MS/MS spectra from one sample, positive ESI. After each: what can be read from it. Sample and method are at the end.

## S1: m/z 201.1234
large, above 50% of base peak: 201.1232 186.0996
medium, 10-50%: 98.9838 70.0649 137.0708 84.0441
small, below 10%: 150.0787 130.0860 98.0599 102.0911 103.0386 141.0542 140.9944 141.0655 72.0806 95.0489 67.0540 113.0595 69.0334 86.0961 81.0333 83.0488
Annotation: Composition C9H17N2O3+; not identified further. Confidence 1.00. tR 41 s.
Assigned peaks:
  67.0540: C5H7+ (C4H10N2O3 lost)
  69.0334: C4H5O+ (C5H12N2O2 lost)
  70.0649: C4H8N+ (C5H9NO3 lost)
  72.0806: C4H10N+ (C5H7NO3 lost)
  81.0333: C5H5O+ (C4H12N2O2 lost)
  83.0488: C5H7O+ (C4H10N2O2 lost)
  84.0441: C4H6NO+ (C5H11NO2 lost)
  86.0961: C5H12N+ (C4H5NO3 lost)
  95.0489: C6H7O+ (C3H10N2O2 lost)
  98.0599: C5H8NO+ (C4H9NO2 lost)
  102.0911: C5H12NO+ (C4H5NO2 lost)
  103.0386: C4H7O3+ (C5H10N2 lost)
  113.0595: C6H9O2+ (C3H8N2O lost)
  130.0860: C6H12NO2+ (C3H5NO lost)
  137.0708: C7H9N2O+ (C2H8O2 lost)
  141.0542: C7H9O3+ (C2H8N2 lost)
  141.0655: C6H9N2O2+ (C3H8O lost)
  150.0787: C8H10N2O+•
  201.1232: C9H17N2O3+ (precursor)

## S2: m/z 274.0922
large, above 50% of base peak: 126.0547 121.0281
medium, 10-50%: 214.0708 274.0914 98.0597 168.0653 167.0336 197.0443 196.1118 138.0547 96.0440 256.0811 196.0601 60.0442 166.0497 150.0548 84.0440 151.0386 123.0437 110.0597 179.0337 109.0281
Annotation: Composition C11H16NO7+; not identified further. Confidence 1.00. tR 47 s.
Assigned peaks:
  60.0442: C2H6NO+
  84.0440: C4H6NO+ (C7H10O6 lost)
  96.0440: C5H6NO+ (C6H10O6 lost)
  98.0597: C5H8NO+ (C6H8O6 lost)
  109.0281: C6H5O2+ (C5H11NO5 lost)
  110.0597: C6H8NO+ (C5H8O6 lost)
  121.0281: C7H5O2+ (C4H11NO5 lost)
  123.0437: C7H7O2+ (C4H9NO5 lost)
  126.0547: C6H8NO2+ (C5H8O5 lost)
  138.0547: C7H8NO2+ (C4H8O5 lost)
  150.0548: C8H8NO2+ (C3H8O5 lost)
  151.0386: C8H7O3+ (C3H9NO4 lost)
  166.0497: C8H8NO3+ (C3H8O4 lost)
  167.0336: C8H7O4+ (C3H9NO3 lost)
  168.0653: C8H10NO3+ (C3H6O4 lost)
  179.0337: C9H7O4+ (C2H9NO3 lost)
  196.0601: C9H10NO4+ (C2H6O3 lost)
  197.0443: C9H9O5+ (C2H7NO2 lost)
  214.0708: C9H12NO5+ (C2H4O2 lost)
  256.0811: C11H14NO6+ (H2O lost)
  274.0914: C11H16NO7+ (precursor)

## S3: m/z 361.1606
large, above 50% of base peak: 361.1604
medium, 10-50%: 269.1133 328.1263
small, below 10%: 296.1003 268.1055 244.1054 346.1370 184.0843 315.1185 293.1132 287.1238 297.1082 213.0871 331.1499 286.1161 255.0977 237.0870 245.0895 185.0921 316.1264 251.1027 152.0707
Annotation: Likely formula C15H24N2O8 ([M+H]+, ion C15H25N2O8+). Likely class: Carboxylic acids and derivatives. Confidence 0.97. tR 41 s.
Assigned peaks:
  184.0843: C8H12N2O3+•
  185.0921: C8H13N2O3+ (C7H12O5 lost)
  213.0871: C9H13N2O4+ (C6H12O4 lost)
  244.1054: C10H16N2O5+•
  255.0977: C11H15N2O5+ (C4H10O3 lost)
  268.1055: C12H16N2O5+•
  269.1133: C12H17N2O5+ (C3H8O3 lost)
  287.1238: C12H19N2O6+ (C3H6O2 lost)
  293.1132: C14H17N2O5+ (CH8O3 lost)
  296.1003: C13H16N2O6+•
  297.1082: C13H17N2O6+ (C2H8O2 lost)
  315.1185: C13H19N2O7+ (C2H6O lost)
  328.1263: C14H20N2O7+•
  331.1499: C14H23N2O7+ (CH2O lost)
  346.1370: C14H22N2O8+•
  361.1604: C15H25N2O8+ (precursor)

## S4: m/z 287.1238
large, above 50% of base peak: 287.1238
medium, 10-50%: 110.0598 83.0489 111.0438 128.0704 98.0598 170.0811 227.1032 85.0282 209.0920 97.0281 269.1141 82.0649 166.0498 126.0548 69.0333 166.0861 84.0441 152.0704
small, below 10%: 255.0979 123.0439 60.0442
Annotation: Composition C12H19N2O6+; not identified further. Confidence 0.96. tR 45 s.
Assigned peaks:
  60.0442: C2H6NO+
  69.0333: C4H5O+
  82.0649: C5H8N+
  83.0489: C5H7O+
  84.0441: C4H6NO+
  85.0282: C4H5O2+
  97.0281: C5H5O2+ (C7H14N2O4 lost)
  98.0598: C5H8NO+ (C7H11NO5 lost)
  110.0598: C6H8NO+ (C6H11NO5 lost)
  111.0438: C6H7O2+ (C6H12N2O4 lost)
  123.0439: C7H7O2+ (C5H12N2O4 lost)
  126.0548: C6H8NO2+ (C6H11NO4 lost)
  128.0704: C6H10NO2+ (C6H9NO4 lost)
  152.0704: C8H10NO2+ (C4H9NO4 lost)
  166.0498: C8H8NO3+ (C4H11NO3 lost)
  166.0861: C9H12NO2+ (C3H7NO4 lost)
  170.0811: C8H12NO3+ (C4H7NO3 lost)
  209.0920: C10H13N2O3+ (C2H6O3 lost)
  227.1032: C10H15N2O4+ (C2H4O2 lost)
  255.0979: C11H15N2O5+ (CH4O lost)
  287.1238: C12H19N2O6+ (precursor)

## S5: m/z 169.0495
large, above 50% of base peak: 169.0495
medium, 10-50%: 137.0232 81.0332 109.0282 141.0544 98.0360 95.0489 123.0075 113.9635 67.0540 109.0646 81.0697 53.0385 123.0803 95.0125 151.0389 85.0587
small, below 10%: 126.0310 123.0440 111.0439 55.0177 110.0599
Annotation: Composition C8H9O4+; not identified further. Confidence 1.00. tR 48 s.
Ranked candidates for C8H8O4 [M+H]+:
  2,6-Dimethoxyquinone, COC1=CC(=O)C=C(OC)C1=O 14%
  Aspergilsmin C, COC1OCC=C2OC(=O)C=C21 7%
  COC1=CC(=O)C=C(CO)C1=O 4%
  other 75%
Assigned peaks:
  53.0385: C4H5+ (C4H4O4 lost)
  55.0177: C3H3O+ (C5H6O3 lost)
  67.0540: C5H7+ (C3H2O4 lost)
  81.0332: C5H5O+ (C3H4O3 lost)
  81.0697: C6H9+ (C2O4 lost)
  95.0125: C5H3O2+ (C3H6O2 lost)
  95.0489: C6H7O+ (C2H2O3 lost)
  109.0282: C6H5O2+ (C2H4O2 lost)
  111.0439: C6H7O2+ (C2H2O2 lost)
  123.0440: C7H7O2+ (CH2O2 lost)
  126.0310: C6H6O3+•
  137.0232: C7H5O3+ (CH4O lost)
  141.0544: C7H9O3+ (CO lost)
  151.0389: C8H7O3+ (H2O lost)
  169.0495: C8H9O4+ (precursor)

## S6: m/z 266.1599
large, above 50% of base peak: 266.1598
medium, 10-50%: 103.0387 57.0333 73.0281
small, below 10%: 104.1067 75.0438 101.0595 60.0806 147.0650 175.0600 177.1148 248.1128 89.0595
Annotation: Precursor ion composition C11H24NO6+; no structure assigned. tR 42 s.
Assigned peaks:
  57.0333: C3H5O+
  73.0281: C3H5O2+ (C8H19NO4 lost)
  75.0438: C3H7O2+ (C8H17NO4 lost)
  101.0595: C5H9O2+ (C6H15NO4 lost)
  103.0387: C4H7O3+ (C7H17NO3 lost)
  147.0650: C6H11O4+ (C5H13NO2 lost)
  266.1598: C11H24NO6+ (precursor)

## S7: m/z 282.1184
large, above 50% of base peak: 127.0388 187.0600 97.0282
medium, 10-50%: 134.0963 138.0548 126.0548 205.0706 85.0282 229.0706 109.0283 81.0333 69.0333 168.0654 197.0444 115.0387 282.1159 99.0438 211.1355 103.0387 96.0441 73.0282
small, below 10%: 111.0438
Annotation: Composition C10H20NO8+; not identified further. Confidence 0.99. tR 48 s.
Assigned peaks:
  69.0333: C4H5O+
  73.0282: C3H5O2+
  81.0333: C5H5O+
  85.0282: C4H5O2+ (C6H15NO6 lost)
  97.0282: C5H5O2+ (C5H15NO6 lost)
  99.0438: C5H7O2+ (C5H13NO6 lost)
  103.0387: C4H7O3+ (C6H13NO5 lost)
  109.0283: C6H5O2+ (C4H15NO6 lost)
  111.0438: C6H7O2+ (C4H13NO6 lost)
  115.0387: C5H7O3+ (C5H13NO5 lost)
  127.0388: C6H7O3+ (C4H13NO5 lost)
  168.0654: C8H10NO3+ (C2H10O5 lost)
  187.0600: C8H11O5+ (C2H9NO3 lost)
  197.0444: C9H9O5+ (CH11NO3 lost)
  205.0706: C8H13O6+ (C2H7NO2 lost)
  229.0706: C10H13O6+ (2 H2O + NH3 lost)
  282.1159: C10H20NO8+ (precursor)

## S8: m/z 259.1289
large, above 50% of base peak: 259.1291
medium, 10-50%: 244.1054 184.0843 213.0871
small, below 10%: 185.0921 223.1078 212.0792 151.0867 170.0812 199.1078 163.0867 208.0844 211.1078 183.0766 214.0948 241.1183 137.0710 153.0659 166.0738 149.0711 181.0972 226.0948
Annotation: Likely formula C11H18N2O5 ([M+H]+, ion C11H19N2O5+). Confidence 1.00. tR 41 s.
Ranked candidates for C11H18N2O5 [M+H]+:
  aplysiapalythine C, CN=C1CC(O)(CO)CC(NCC(=O)O)=C1OC 29%
  COC1=C(NC=C(O)CO)CC(O)(CO)CC1=N (in silico) 6%
  other 65%
Assigned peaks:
  137.0710: C7H9N2O+ (C4H10O4 lost)
  151.0867: C8H11N2O+ (C3H8O4 lost)
  153.0659: C7H9N2O2+ (C4H10O3 lost)
  163.0867: C9H11N2O+ (C2H8O4 lost)
  170.0812: C8H12NO3+ (C3H7NO2 lost)
  183.0766: C8H11N2O3+ (C3H8O2 lost)
  184.0843: C8H12N2O3+•
  185.0921: C8H13N2O3+ (C3H6O2 lost)
  199.1078: C9H15N2O3+ (C2H4O2 lost)
  211.1078: C10H15N2O3+ (CH4O2 lost)
  212.0792: C9H12N2O4+•
  213.0871: C9H13N2O4+ (C2H6O lost)
  223.1078: C11H15N2O3+ (2 H2O lost)
  241.1183: C11H17N2O4+ (H2O lost)
  244.1054: C10H16N2O5+•
  259.1291: C11H19N2O5+ (precursor)

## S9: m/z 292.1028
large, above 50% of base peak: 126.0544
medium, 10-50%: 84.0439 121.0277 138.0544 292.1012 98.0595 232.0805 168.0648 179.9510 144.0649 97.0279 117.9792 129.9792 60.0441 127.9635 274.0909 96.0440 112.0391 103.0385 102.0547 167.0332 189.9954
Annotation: Composition C11H18NO8+; not identified further. Confidence 1.00. tR 49 s.
Assigned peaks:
  60.0441: C2H6NO+
  84.0439: C4H6NO+
  96.0440: C5H6NO+ (C6H12O7 lost)
  97.0279: C5H5O2+ (C6H13NO6 lost)
  98.0595: C5H8NO+ (C6H10O7 lost)
  102.0547: C4H8NO2+ (C7H10O6 lost)
  103.0385: C4H7O3+ (C7H11NO5 lost)
  112.0391: C5H6NO2+ (C6H12O6 lost)
  121.0277: C7H5O2+ (C4H13NO6 lost)
  126.0544: C6H8NO2+ (C5H10O6 lost)
  138.0544: C7H8NO2+ (C4H10O6 lost)
  144.0649: C6H10NO3+ (C5H8O5 lost)
  167.0332: C8H7O4+ (C3H11NO4 lost)
  168.0648: C8H10NO3+ (C3H8O5 lost)
  232.0805: C9H14NO6+ (C2H4O2 lost)
  274.0909: C11H16NO7+ (H2O lost)
  292.1012: C11H18NO8+ (precursor)

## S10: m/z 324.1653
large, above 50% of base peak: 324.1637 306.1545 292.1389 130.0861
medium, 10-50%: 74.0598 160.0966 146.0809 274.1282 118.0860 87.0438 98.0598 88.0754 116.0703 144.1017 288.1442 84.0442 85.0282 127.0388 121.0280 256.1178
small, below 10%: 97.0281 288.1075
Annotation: Composition C13H26NO8+; not identified further. Confidence 1.00. tR 43 s.
Assigned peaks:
  74.0598: C3H8NO+
  84.0442: C4H6NO+
  85.0282: C4H5O2+
  87.0438: C4H7O2+
  88.0754: C4H10NO+
  97.0281: C5H5O2+
  98.0598: C5H8NO+
  116.0703: C5H10NO2+
  118.0860: C5H12NO2+
  121.0280: C7H5O2+
  127.0388: C6H7O3+ (C7H19NO5 lost)
  130.0861: C6H12NO2+ (C7H14O6 lost)
  144.1017: C7H14NO2+ (C6H12O6 lost)
  146.0809: C6H12NO3+ (C7H14O5 lost)
  160.0966: C7H14NO3+ (C6H12O5 lost)
  256.1178: C12H18NO5+ (CH8O3 lost)
  274.1282: C12H20NO6+ (CH6O2 lost)
  288.1442: C13H22NO6+ (2 H2O lost)
  292.1389: C12H22NO7+ (CH4O lost)
  306.1545: C13H24NO7+ (H2O lost)
  324.1637: C13H26NO8+ (precursor)

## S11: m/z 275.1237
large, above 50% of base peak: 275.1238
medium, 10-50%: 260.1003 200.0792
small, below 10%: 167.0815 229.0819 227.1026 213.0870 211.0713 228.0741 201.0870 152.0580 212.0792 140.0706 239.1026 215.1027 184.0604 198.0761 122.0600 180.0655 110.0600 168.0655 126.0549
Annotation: Composition C11H19N2O6+; not identified further. Confidence 1.00. tR 41 s.
Assigned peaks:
  110.0600: C6H8NO+ (C5H11NO5 lost)
  122.0600: C7H8NO+ (C4H11NO5 lost)
  126.0549: C6H8NO2+ (C5H11NO4 lost)
  140.0706: C7H10NO2+ (C4H9NO4 lost)
  152.0580: C7H8N2O2+•
  167.0815: C8H11N2O2+ (C3H8O4 lost)
  168.0655: C8H10NO3+ (C3H9NO3 lost)
  180.0655: C9H10NO3+ (C2H9NO3 lost)
  184.0604: C8H10NO4+ (C3H9NO2 lost)
  198.0761: C9H12NO4+ (C2H7NO2 lost)
  200.0792: C8H12N2O4+•
  201.0870: C8H13N2O4+ (C3H6O2 lost)
  211.0713: C9H11N2O4+ (C2H8O2 lost)
  213.0870: C9H13N2O4+ (C2H6O2 lost)
  215.1027: C9H15N2O4+ (C2H4O2 lost)
  227.1026: C10H15N2O4+ (CH4O2 lost)
  228.0741: C9H12N2O5+•
  229.0819: C9H13N2O5+ (C2H6O lost)
  239.1026: C11H15N2O4+ (2 H2O lost)
  260.1003: C10H16N2O6+•
  275.1238: C11H19N2O6+ (precursor)

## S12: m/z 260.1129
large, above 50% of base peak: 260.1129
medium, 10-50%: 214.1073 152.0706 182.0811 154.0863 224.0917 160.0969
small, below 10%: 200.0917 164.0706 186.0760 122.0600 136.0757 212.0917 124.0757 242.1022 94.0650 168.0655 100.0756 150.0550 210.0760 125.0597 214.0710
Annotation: Likely formula C11H17NO6 ([M+H]+, ion C11H18NO6+). Likely class: Carboxylic acids and derivatives. Confidence 0.97. tR 51 s.
Assigned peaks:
  94.0650: C6H8N+ (C5H10O6 lost)
  100.0756: C5H10NO+ (C6H8O5 lost)
  122.0600: C7H8NO+ (C4H10O5 lost)
  124.0757: C7H10NO+ (C4H8O5 lost)
  125.0597: C7H9O2+ (C4H9NO4 lost)
  136.0757: C8H10NO+ (C3H8O5 lost)
  150.0550: C8H8NO2+ (C3H10O4 lost)
  152.0706: C8H10NO2+ (C3H8O4 lost)
  154.0863: C8H12NO2+ (C3H6O4 lost)
  160.0969: C7H14NO3+ (C4H4O3 lost)
  164.0706: C9H10NO2+ (C2H8O4 lost)
  168.0655: C8H10NO3+ (C3H8O3 lost)
  182.0811: C9H12NO3+ (C2H6O3 lost)
  186.0760: C8H12NO4+ (C3H6O2 lost)
  200.0917: C9H14NO4+ (C2H4O2 lost)
  210.0760: C10H12NO4+ (CH6O2 lost)
  212.0917: C10H14NO4+ (CH4O2 lost)
  214.0710: C9H12NO5+ (C2H6O lost)
  214.1073: C10H16NO4+ (CH2O2 lost)
  224.0917: C11H14NO4+ (2 H2O lost)
  242.1022: C11H16NO5+ (H2O lost)
  260.1129: C11H18NO6+ (precursor)

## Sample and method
Instrument: Orbitrap Fusion Lumos
Preparation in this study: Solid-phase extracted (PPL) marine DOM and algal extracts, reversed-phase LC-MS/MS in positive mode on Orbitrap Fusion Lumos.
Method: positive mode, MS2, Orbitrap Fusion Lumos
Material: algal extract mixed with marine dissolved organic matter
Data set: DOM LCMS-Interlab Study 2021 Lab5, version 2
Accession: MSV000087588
